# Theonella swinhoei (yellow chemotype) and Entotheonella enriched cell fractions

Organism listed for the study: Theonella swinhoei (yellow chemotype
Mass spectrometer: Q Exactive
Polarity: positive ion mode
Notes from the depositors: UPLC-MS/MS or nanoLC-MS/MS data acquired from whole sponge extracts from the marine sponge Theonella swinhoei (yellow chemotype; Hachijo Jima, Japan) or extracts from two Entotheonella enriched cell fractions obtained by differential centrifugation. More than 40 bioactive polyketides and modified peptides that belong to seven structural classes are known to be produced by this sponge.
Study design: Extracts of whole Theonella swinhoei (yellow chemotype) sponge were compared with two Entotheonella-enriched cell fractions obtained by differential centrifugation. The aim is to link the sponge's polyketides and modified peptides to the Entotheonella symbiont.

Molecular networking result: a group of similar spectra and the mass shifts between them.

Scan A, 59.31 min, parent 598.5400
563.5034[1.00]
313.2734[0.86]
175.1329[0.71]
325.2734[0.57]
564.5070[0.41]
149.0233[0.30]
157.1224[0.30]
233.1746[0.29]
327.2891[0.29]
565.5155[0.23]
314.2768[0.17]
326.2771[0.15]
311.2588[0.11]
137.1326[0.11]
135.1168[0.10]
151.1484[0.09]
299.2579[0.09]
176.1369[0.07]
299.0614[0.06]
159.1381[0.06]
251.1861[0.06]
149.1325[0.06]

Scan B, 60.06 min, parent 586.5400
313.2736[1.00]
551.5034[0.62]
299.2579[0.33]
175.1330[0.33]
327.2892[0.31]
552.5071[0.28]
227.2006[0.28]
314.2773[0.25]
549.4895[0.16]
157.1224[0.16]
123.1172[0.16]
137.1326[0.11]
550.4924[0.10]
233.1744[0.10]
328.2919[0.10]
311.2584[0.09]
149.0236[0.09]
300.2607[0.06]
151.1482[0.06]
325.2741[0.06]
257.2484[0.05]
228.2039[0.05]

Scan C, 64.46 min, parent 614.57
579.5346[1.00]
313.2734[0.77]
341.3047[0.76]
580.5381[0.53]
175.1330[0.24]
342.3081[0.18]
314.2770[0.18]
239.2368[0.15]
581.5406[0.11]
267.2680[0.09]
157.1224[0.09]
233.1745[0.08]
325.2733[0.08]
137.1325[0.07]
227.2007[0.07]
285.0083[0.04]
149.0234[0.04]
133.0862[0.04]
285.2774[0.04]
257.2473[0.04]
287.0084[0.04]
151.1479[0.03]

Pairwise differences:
C vs A: delta m/z 16.0300, +CH4
A vs B: delta m/z 12.0000, +C

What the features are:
C: Main product ions: 157.1224 C9H17O2+, 137.1325 C10H17+. Fragments are those of a diacylglycerol. Mass fits DG 16:0_18:0, C37H72O5, as [M+NH4]+.
A: Assigned ions: 311.2588 C19H35O3+, 157.1224 C9H17O2+, 137.1326 C10H17+. DG 33:1, C36H68O5, [M+NH4]+; diacylglycerol by its class-specific fragments.
B: Peaks explained: 257.2484 C16H33O2+, 157.1224 C9H17O2+, 151.1482 C11H19+, 137.1326 C10H17+, 123.1172 C9H15+. Level 3: DG 32:0 | C35H68O5 | [M+NH4]+.
